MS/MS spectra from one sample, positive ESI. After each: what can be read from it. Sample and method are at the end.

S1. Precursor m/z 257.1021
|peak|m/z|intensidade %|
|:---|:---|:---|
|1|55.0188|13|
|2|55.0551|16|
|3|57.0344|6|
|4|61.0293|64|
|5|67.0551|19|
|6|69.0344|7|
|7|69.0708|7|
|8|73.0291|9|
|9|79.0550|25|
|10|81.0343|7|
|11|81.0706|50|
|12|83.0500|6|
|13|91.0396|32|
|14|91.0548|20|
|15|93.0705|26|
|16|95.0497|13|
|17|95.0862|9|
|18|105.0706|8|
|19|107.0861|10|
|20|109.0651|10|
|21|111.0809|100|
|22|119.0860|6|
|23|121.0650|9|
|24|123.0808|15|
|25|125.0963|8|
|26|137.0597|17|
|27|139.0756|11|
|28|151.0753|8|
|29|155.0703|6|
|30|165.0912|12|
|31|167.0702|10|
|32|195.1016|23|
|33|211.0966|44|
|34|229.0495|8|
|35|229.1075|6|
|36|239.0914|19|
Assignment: The ion is C12H17O6+. CE 27.5.
Annotated peaks: 239.0914 C12H15O5+ loss of H2O | 229.1075 C11H17O5+ loss of CO | 211.0966 C11H15O4+ loss of CH2O2 | 195.1016 C11H15O3+ loss of CH2O3 | 167.0702 C9H11O3+ loss of C3H6O3 | 165.0912 C10H13O2+ loss of C2H4O4 | 155.0703 C8H11O3+ | 151.0753 C9H11O2+ | 139.0756 C8H11O2+ | 137.0597 C8H9O2+ | 125.0963 C8H13O+ | 123.0808 C8H11O+ | 121.0650 C8H9O+ | 119.0860 C9H11+ | 111.0809 C7H11O+ | 109.0651 C7H9O+ | 107.0861 C8H11+ | 105.0706 C8H9+ | 95.0862 C7H11+ | 95.0497 C6H7O+ | 93.0705 C7H9+ | 91.0548 C7H7+ | 91.0396 C3H7O3+ | 83.0500 C5H7O+ | 81.0706 C6H9+ | 81.0343 C5H5O+ | 79.0550 C6H7+ | 73.0291 C3H5O2+ | 69.0708 C5H9+ | 69.0344 C4H5O+ | 67.0551 C5H7+ | 61.0293 C2H5O2+ | 57.0344 C3H5O+ | 55.0551 C4H7+ | 55.0188 C3H3O+

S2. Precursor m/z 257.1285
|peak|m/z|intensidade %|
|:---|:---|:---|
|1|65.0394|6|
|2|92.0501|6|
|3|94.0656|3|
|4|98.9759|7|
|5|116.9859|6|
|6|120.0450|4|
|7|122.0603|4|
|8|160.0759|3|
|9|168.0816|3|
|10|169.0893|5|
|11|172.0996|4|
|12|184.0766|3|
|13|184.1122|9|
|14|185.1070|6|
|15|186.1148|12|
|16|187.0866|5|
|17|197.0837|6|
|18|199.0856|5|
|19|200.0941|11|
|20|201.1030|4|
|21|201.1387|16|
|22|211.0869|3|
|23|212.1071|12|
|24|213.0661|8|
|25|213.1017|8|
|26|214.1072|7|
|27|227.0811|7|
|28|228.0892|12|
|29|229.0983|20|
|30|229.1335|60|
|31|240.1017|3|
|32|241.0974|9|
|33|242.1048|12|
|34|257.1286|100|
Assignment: The ion is C15H17N2O2+. CE 27.5.
Annotated peaks: 257.1286 precursor | 242.1048 C14H14N2O2+• | 241.0974 C14H13N2O2+ loss of CH4 | 240.1017 C15H14NO2+ loss of NH3 | 229.1335 C14H17N2O+ loss of CO | 229.0983 C13H13N2O2+ loss of C2H4 | 228.0892 C13H12N2O2+• | 227.0811 C13H11N2O2+ loss of C2H6 | 213.1017 C13H13N2O+ loss of C2H4O | 213.0661 C12H9N2O2+ loss of C3H8 | 212.1071 C14H14NO+ loss of CH3NO | 211.0869 C13H11N2O+ loss of C2H6O | 201.1387 C13H17N2+ loss of C2O2 | 201.1030 C12H13N2O+ loss of C3H4O | 200.0941 C12H12N2O+• | 187.0866 C11H11N2O+ loss of C4H6O | 186.1148 C12H14N2+• | 185.1070 C12H13N2+ loss of C3H4O2 | 184.1122 C13H14N+ loss of C2H3NO2 | 184.0766 C12H10NO+ loss of C3H7NO | 168.0816 C12H10N+ loss of C3H7NO2 | 160.0759 C10H10NO+ loss of C5H7NO | 122.0603 C7H8NO+ | 120.0450 C7H6NO+ | 94.0656 C6H8N+ | 92.0501 C6H6N+ | 65.0394 C5H5+

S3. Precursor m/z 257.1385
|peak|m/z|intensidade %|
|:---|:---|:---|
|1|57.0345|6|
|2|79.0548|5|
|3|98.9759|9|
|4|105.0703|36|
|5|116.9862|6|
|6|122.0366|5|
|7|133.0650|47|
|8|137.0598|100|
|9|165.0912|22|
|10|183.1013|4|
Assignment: Likely formula C13H20O5 ([M+H]+, ion C13H21O5+). CE 27.5.
Candidates for C13H20O5 [M+H]+, with the chance of each: 2-[4-(3-Hydroxypropyl)-2-methoxyphenoxy]-1,3-propanediol, COc1cc(CCCO)ccc1OC(CO)CO: 0.50 | other: 0.50
Annotated peaks: 183.1013 C10H15O3+ loss of C3H6O2 | 165.0912 C10H13O2+ loss of C3H8O3 | 137.0598 C8H9O2+ | 133.0650 C9H9O+ | 105.0703 C8H9+ | 79.0548 C6H7+ | 57.0345 C3H5O+

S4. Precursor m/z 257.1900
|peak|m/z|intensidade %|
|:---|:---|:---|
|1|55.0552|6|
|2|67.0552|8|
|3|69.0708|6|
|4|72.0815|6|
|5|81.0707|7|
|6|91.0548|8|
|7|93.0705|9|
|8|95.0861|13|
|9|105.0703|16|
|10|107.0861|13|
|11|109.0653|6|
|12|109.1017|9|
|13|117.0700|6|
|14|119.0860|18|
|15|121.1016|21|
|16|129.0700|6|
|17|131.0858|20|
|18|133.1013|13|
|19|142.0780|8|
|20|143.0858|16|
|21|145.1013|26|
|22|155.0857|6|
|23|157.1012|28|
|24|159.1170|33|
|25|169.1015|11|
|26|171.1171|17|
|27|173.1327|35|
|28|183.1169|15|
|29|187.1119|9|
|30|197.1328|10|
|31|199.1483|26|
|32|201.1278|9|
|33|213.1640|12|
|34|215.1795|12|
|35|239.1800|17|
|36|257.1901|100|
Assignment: The ion is C18H25O+. Class: Prenol lipids. CE 27.5.
Annotated peaks: 257.1901 precursor | 239.1800 C18H23+ loss of H2O | 215.1795 C16H23+ loss of C2H2O | 213.1640 C16H21+ loss of C2H4O | 201.1278 C14H17O+ loss of C4H8 | 199.1483 C15H19+ loss of C3H6O | 197.1328 C15H17+ loss of C3H8O | 187.1119 C13H15O+ loss of C5H10 | 183.1169 C14H15+ loss of C4H10O | 173.1327 C13H17+ loss of C5H8O | 171.1171 C13H15+ loss of C5H10O | 169.1015 C13H13+ loss of C5H12O | 159.1170 C12H15+ loss of C6H10O | 157.1012 C12H13+ | 155.0857 C12H11+ | 145.1013 C11H13+ | 143.0858 C11H11+ | 142.0780 C11H10+• | 133.1013 C10H13+ | 131.0858 C10H11+ | 129.0700 C10H9+ | 121.1016 C9H13+ | 119.0860 C9H11+ | 117.0700 C9H9+ | 109.1017 C8H13+ | 109.0653 C7H9O+ | 107.0861 C8H11+ | 105.0703 C8H9+ | 95.0861 C7H11+ | 93.0705 C7H9+ | 91.0548 C7H7+ | 81.0707 C6H9+ | 69.0708 C5H9+ | 67.0552 C5H7+ | 55.0552 C4H7+

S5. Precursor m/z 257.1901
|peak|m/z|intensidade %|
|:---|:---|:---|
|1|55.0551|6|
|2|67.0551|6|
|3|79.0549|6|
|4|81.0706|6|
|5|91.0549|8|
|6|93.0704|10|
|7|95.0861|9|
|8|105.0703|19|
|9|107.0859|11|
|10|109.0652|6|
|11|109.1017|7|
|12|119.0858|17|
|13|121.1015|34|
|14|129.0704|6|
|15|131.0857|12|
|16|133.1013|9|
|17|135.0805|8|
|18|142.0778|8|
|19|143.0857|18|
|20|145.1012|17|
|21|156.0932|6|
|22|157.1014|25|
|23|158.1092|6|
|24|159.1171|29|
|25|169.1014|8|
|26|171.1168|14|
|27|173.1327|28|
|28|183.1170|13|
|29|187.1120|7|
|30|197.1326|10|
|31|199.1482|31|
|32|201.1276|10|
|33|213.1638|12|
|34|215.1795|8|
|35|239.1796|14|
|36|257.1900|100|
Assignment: The ion is C18H25O+. Class: Prenol lipids. CE 27.5.
Annotated peaks: 257.1900 precursor | 239.1796 C18H23+ loss of H2O | 215.1795 C16H23+ loss of C2H2O | 213.1638 C16H21+ loss of C2H4O | 201.1276 C14H17O+ loss of C4H8 | 199.1482 C15H19+ loss of C3H6O | 197.1326 C15H17+ loss of C3H8O | 187.1120 C13H15O+ loss of C5H10 | 183.1170 C14H15+ loss of C4H10O | 173.1327 C13H17+ loss of C5H8O | 171.1168 C13H15+ loss of C5H10O | 169.1014 C13H13+ loss of C5H12O | 159.1171 C12H15+ loss of C6H10O | 158.1092 C12H14+• | 157.1014 C12H13+ | 156.0932 C12H12+• | 145.1012 C11H13+ | 143.0857 C11H11+ | 142.0778 C11H10+• | 135.0805 C9H11O+ | 133.1013 C10H13+ | 131.0857 C10H11+ | 129.0704 C10H9+ | 121.1015 C9H13+ | 119.0858 C9H11+ | 109.1017 C8H13+ | 109.0652 C7H9O+ | 107.0859 C8H11+ | 105.0703 C8H9+ | 95.0861 C7H11+ | 93.0704 C7H9+ | 91.0549 C7H7+ | 81.0706 C6H9+ | 79.0549 C6H7+ | 67.0551 C5H7+ | 55.0551 C4H7+

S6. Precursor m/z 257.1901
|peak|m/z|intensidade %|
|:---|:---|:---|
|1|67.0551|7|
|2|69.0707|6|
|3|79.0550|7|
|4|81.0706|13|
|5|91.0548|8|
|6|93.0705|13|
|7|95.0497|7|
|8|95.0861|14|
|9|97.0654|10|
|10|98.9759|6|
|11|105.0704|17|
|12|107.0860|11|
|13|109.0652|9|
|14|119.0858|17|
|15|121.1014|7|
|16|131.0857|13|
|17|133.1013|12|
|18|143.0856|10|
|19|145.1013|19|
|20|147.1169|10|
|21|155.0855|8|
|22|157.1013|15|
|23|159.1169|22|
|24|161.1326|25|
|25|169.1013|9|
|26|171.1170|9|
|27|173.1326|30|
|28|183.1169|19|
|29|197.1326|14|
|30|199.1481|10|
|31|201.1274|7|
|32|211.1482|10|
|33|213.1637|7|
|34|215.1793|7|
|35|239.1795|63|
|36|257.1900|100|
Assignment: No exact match. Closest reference: Dehydroepiandrosterone, CC12CCC3C(CC=C4CC(O)CCC43C)C1CCC2=O ([M+H-H2O]+ 271.2056), shifted by -14.0157 (-CH2). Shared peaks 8, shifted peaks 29. Ion formula C18H25O+. Treat the relationship as a lead only. CE 27.5.
Annotated peaks: 257.1900 precursor | 239.1795 C18H23+ loss of H2O | 215.1793 C16H23+ loss of C2H2O | 213.1637 C16H21+ loss of C2H4O | 211.1482 C16H19+ loss of C2H6O | 201.1274 C14H17O+ loss of C4H8 | 199.1481 C15H19+ loss of C3H6O | 197.1326 C15H17+ loss of C3H8O | 183.1169 C14H15+ loss of C4H10O | 173.1326 C13H17+ loss of C5H8O | 171.1170 C13H15+ loss of C5H10O | 169.1013 C13H13+ loss of C5H12O | 161.1326 C12H17+ loss of C6H8O | 159.1169 C12H15+ loss of C6H10O | 157.1013 C12H13+ | 155.0855 C12H11+ | 147.1169 C11H15+ | 145.1013 C11H13+ | 143.0856 C11H11+ | 133.1013 C10H13+ | 131.0857 C10H11+ | 121.1014 C9H13+ | 119.0858 C9H11+ | 107.0860 C8H11+ | 105.0704 C8H9+ | 97.0654 C6H9O+ | 95.0861 C7H11+ | 93.0705 C7H9+ | 91.0548 C7H7+ | 81.0706 C6H9+ | 79.0550 C6H7+ | 69.0707 C5H9+ | 67.0551 C5H7+

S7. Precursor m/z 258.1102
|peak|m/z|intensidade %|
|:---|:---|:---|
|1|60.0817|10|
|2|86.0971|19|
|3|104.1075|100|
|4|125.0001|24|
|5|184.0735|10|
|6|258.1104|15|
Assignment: Unknown. CE 27.5.

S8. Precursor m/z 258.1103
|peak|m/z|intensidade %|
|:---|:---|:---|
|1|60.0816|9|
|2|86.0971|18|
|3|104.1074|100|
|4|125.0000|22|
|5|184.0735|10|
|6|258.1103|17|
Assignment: No confident match or formula. CE 27.5.

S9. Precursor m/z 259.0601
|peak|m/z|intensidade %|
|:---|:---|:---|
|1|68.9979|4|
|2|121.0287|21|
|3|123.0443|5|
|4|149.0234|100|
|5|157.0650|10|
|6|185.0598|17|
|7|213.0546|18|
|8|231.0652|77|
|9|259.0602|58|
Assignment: Level 3: related to the [M+H-H2O]+ ion of Taxifolin, O=C1c2c(O)cc(O)cc2OC(c2ccc(O)c(O)c2)C1O, with -CO (-27.9949 Da). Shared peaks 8, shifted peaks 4. Ion formula C14H11O5+. The formula is firmer than the structure. CE 27.5.
Annotated peaks: 259.0602 precursor | 231.0652 C13H11O4+ loss of CO | 213.0546 C13H9O3+ loss of CH2O2 | 185.0598 C12H9O2+ loss of C2H2O3 | 157.0650 C11H9O+ | 149.0234 C8H5O3+ | 121.0287 C7H5O2+ | 68.9979 C3HO2+

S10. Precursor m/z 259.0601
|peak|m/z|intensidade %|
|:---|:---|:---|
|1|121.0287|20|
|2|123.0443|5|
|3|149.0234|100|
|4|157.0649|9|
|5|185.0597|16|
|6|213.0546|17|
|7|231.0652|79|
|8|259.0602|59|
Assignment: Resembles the [M+H-H2O]+ spectrum of Taxifolin (O=C1c2c(O)cc(O)cc2OC(c2ccc(O)c(O)c2)C1O, m/z 287.0550); the precursor differs by -CO. 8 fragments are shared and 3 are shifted. Ion formula C14H11O5+. Treat the relationship as a lead only. CE 27.5.
Annotated peaks: 259.0602 precursor | 231.0652 C13H11O4+ loss of CO | 213.0546 C13H9O3+ loss of CH2O2 | 185.0597 C12H9O2+ loss of C2H2O3 | 157.0649 C11H9O+ | 149.0234 C8H5O3+ | 121.0287 C7H5O2+

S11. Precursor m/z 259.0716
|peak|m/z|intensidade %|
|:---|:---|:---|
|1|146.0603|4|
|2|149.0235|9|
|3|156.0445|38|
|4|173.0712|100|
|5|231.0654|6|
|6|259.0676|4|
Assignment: Likely formula C13H10N2O4 ([M+H]+, ion C13H11N2O4+). CE 27.5.
Candidates for C13H10N2O4 [M+H]+, with the chance of each: 2-[3-(2H-chromen-3-yl)-1,2,4-oxadiazol-5-yl]acetic acid, O=C(O)Cc1nc(C2=Cc3ccccc3OC2)no1: 0.07 | 2-(3-oxo-4H-quinoxalin-2-yl)ethyl 3-oxoprop-2-enoate, O=C=CC(=O)OCCc1nc2ccccc2[nH]c1=O: 0.04 | other: 0.89
Annotated peaks: 173.0712 C10H9N2O+ loss of C3H2O3 | 156.0445 C10H6NO+ | 149.0235 C8H5O3+ | 146.0603 C9H8NO+

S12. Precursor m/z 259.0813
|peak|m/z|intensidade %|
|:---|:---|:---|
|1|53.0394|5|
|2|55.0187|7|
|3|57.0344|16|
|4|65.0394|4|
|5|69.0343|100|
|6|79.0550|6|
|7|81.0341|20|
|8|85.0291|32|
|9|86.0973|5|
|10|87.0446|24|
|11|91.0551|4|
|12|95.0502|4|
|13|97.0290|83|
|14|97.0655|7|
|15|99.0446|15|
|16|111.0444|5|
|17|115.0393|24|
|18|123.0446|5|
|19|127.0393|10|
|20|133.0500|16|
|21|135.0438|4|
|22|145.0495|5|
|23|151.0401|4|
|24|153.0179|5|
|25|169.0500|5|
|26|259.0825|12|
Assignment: The ion is C11H15O7+. CE 27.5.
Annotated peaks: 259.0825 precursor | 169.0500 C8H9O4+ loss of C3H6O3 | 153.0179 C7H5O4+ | 151.0401 C8H7O3+ | 145.0495 C6H9O4+ | 135.0438 C8H7O2+ | 133.0500 C5H9O4+ | 127.0393 C6H7O3+ | 123.0446 C7H7O2+ | 115.0393 C5H7O3+ | 111.0444 C6H7O2+ | 99.0446 C5H7O2+ | 97.0655 C6H9O+ | 97.0290 C5H5O2+ | 95.0502 C6H7O+ | 91.0551 C7H7+ | 87.0446 C4H7O2+ | 85.0291 C4H5O2+ | 81.0341 C5H5O+ | 79.0550 C6H7+ | 69.0343 C4H5O+ | 65.0394 C5H5+ | 57.0344 C3H5O+ | 55.0187 C3H3O+ | 53.0394 C4H5+

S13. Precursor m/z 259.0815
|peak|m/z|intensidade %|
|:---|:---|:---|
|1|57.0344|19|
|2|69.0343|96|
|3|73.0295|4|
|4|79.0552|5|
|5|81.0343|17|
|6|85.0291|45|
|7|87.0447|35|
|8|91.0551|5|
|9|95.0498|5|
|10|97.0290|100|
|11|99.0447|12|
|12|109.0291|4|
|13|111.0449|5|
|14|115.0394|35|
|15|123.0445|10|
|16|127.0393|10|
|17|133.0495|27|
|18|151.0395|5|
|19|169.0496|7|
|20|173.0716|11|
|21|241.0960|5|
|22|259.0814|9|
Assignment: The ion is C11H15O7+. CE 27.5.
Annotated peaks: 259.0814 precursor | 169.0496 C8H9O4+ loss of C3H6O3 | 151.0395 C8H7O3+ | 133.0495 C5H9O4+ | 127.0393 C6H7O3+ | 123.0445 C7H7O2+ | 115.0394 C5H7O3+ | 111.0449 C6H7O2+ | 109.0291 C6H5O2+ | 99.0447 C5H7O2+ | 97.0290 C5H5O2+ | 95.0498 C6H7O+ | 91.0551 C7H7+ | 87.0447 C4H7O2+ | 85.0291 C4H5O2+ | 81.0343 C5H5O+ | 79.0552 C6H7+ | 73.0295 C3H5O2+ | 69.0343 C4H5O+ | 57.0344 C3H5O+

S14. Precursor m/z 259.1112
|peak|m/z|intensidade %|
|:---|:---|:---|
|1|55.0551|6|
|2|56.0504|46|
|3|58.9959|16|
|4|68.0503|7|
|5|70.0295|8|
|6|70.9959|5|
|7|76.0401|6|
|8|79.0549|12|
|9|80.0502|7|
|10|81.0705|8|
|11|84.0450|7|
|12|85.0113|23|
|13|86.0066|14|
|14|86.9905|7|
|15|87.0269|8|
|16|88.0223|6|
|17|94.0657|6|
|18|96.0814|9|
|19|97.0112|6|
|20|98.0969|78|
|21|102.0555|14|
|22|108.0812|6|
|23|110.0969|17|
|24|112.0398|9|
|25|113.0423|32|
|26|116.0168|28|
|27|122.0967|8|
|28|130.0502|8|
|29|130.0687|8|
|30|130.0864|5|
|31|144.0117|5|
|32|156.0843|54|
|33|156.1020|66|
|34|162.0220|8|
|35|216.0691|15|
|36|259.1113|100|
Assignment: Likely formula C11H18N2O3S ([M+H]+, ion C11H19N2O3S+). Class: Carboxylic acids and derivatives. CE 27.5.
Annotated peaks: 259.1113 precursor | 216.0691 C9H14NO3S+ loss of C2H5N | 162.0220 C5H8NO3S+ loss of C6H11N | 156.1020 C8H14NO2+ | 156.0843 C8H14NS+ | 144.0117 C5H6NO2S+ | 130.0864 C6H12NO2+ | 130.0687 C6H12NS+ | 130.0502 C5H8NO3+ | 122.0967 C8H12N+ | 116.0168 C4H6NOS+ | 113.0423 C6H9S+ | 112.0398 C5H6NO2+ | 110.0969 C7H12N+ | 108.0812 C7H10N+ | 102.0555 C4H8NO2+ | 98.0969 C6H12N+ | 97.0112 C5H5S+ | 96.0814 C6H10N+ | 94.0657 C6H8N+ | 88.0223 C3H6NS+ | 87.0269 C4H7S+ | 86.9905 C3H3OS+ | 86.0066 C3H4NS+ | 85.0113 C4H5S+ | 84.0450 C4H6NO+ | 81.0705 C6H9+ | 80.0502 C5H6N+ | 79.0549 C6H7+ | 76.0401 C2H6NO2+ | 70.9959 C3H3S+ | 70.0295 C3H4NO+ | 68.0503 C4H6N+ | 58.9959 C2H3S+ | 56.0504 C3H6N+ | 55.0551 C4H7+

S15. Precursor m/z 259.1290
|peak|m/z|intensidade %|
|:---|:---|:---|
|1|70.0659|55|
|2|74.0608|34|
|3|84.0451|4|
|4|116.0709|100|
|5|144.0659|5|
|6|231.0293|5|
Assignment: Likely formula C11H18N2O5 ([M+H]+, ion C11H19N2O5+). Class: Carboxylic acids and derivatives. CE 27.5.
Annotated peaks: 144.0659 C6H10NO3+ | 116.0709 C5H10NO2+ | 84.0451 C4H6NO+ | 74.0608 C3H8NO+ | 70.0659 C4H8N+

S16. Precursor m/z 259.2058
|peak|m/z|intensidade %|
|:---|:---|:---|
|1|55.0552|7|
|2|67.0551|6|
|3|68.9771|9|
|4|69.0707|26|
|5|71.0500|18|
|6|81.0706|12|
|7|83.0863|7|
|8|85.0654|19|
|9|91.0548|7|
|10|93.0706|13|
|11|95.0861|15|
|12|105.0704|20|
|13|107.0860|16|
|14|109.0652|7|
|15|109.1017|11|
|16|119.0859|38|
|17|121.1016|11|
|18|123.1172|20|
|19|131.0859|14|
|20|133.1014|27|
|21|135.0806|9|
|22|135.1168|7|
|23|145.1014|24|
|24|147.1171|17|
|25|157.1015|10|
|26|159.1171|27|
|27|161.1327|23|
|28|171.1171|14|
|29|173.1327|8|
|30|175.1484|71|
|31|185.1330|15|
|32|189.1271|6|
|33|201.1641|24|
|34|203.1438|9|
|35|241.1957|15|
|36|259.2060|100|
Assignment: The ion is C18H27O+. Class: Prenol lipids. CE 27.5.
Annotated peaks: 259.2060 precursor | 241.1957 C18H25+ loss of H2O | 203.1438 C14H19O+ loss of C4H8 | 201.1641 C15H21+ loss of C3H6O | 189.1271 C13H17O+ loss of C5H10 | 185.1330 C14H17+ loss of C4H10O | 175.1484 C13H19+ loss of C5H8O | 173.1327 C13H17+ loss of C5H10O | 171.1171 C13H15+ loss of C5H12O | 161.1327 C12H17+ loss of C6H10O | 159.1171 C12H15+ | 157.1015 C12H13+ | 147.1171 C11H15+ | 145.1014 C11H13+ | 135.1168 C10H15+ | 135.0806 C9H11O+ | 133.1014 C10H13+ | 131.0859 C10H11+ | 123.1172 C9H15+ | 121.1016 C9H13+ | 119.0859 C9H11+ | 109.1017 C8H13+ | 109.0652 C7H9O+ | 107.0860 C8H11+ | 105.0704 C8H9+ | 95.0861 C7H11+ | 93.0706 C7H9+ | 91.0548 C7H7+ | 85.0654 C5H9O+ | 83.0863 C6H11+ | 81.0706 C6H9+ | 71.0500 C4H7O+ | 69.0707 C5H9+ | 67.0551 C5H7+ | 55.0552 C4H7+

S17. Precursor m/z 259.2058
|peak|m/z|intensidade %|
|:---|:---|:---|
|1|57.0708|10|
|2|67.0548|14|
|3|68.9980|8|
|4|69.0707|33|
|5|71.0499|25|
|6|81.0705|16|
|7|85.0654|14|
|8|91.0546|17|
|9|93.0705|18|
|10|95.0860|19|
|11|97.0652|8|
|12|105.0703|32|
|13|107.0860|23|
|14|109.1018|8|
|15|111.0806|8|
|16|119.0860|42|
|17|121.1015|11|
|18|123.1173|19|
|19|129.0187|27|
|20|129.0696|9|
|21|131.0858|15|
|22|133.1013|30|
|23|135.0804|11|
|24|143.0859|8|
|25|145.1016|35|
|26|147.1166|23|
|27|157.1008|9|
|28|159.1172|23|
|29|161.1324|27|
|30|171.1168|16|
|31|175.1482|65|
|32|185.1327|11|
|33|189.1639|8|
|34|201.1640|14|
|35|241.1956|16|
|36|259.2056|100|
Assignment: The ion is C18H27O+. Class: Prenol lipids. CE 27.5.
Annotated peaks: 259.2056 precursor | 241.1956 C18H25+ loss of H2O | 201.1640 C15H21+ loss of C3H6O | 189.1639 C14H21+ loss of C4H6O | 185.1327 C14H17+ loss of C4H10O | 175.1482 C13H19+ loss of C5H8O | 171.1168 C13H15+ loss of C5H12O | 161.1324 C12H17+ loss of C6H10O | 159.1172 C12H15+ | 157.1008 C12H13+ | 147.1166 C11H15+ | 145.1016 C11H13+ | 143.0859 C11H11+ | 135.0804 C9H11O+ | 133.1013 C10H13+ | 131.0858 C10H11+ | 129.0696 C10H9+ | 123.1173 C9H15+ | 121.1015 C9H13+ | 119.0860 C9H11+ | 111.0806 C7H11O+ | 109.1018 C8H13+ | 107.0860 C8H11+ | 105.0703 C8H9+ | 97.0652 C6H9O+ | 95.0860 C7H11+ | 93.0705 C7H9+ | 91.0546 C7H7+ | 85.0654 C5H9O+ | 81.0705 C6H9+ | 71.0499 C4H7O+ | 69.0707 C5H9+ | 67.0548 C5H7+ | 57.0708 C4H9+

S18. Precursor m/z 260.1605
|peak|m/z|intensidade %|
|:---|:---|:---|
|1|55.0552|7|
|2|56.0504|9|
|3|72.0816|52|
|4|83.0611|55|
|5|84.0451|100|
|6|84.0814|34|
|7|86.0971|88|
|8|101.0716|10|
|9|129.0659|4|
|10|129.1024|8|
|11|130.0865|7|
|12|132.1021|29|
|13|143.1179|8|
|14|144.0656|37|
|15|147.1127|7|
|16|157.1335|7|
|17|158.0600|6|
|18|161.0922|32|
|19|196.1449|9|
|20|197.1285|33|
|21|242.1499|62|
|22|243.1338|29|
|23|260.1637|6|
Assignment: Likely formula C11H21N3O4 ([M+H]+, ion C11H22N3O4+). Class: Carboxylic acids and derivatives. CE 27.5.
Candidates for C11H21N3O4 [M+H]+, with the chance of each: Gln-Ile, CCC(C)C(NC(=O)C(N)CCC(N)=O)C(=O)O: 0.10 | Gln-Leu, CC(C)CC(NC(=O)C(N)CCC(N)=O)C(=O)O: 0.06 | other: 0.84
Annotated peaks: 260.1637 precursor | 243.1338 C11H19N2O4+ loss of NH3 | 242.1499 C11H20N3O3+ loss of H2O | 197.1285 C10H17N2O2+ loss of CH5NO2 | 196.1449 C10H18N3O+ loss of CH2O2 + H2O | 161.0922 C6H13N2O3+ loss of C5H9NO | 157.1335 C8H17N2O+ | 147.1127 C6H15N2O2+ | 144.0656 C6H10NO3+ | 143.1179 C7H15N2O+ | 132.1021 C6H14NO2+ | 130.0865 C6H12NO2+ | 129.1024 C6H13N2O+ | 129.0659 C5H9N2O2+ | 101.0716 C4H9N2O+ | 86.0971 C5H12N+ | 84.0814 C5H10N+ | 84.0451 C4H6NO+ | 83.0611 C4H7N2+ | 72.0816 C4H10N+ | 56.0504 C3H6N+ | 55.0552 C4H7+

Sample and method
Species named by the depositors: Persicaria chinensis
Mass spectrometer: Q Exactive
Study: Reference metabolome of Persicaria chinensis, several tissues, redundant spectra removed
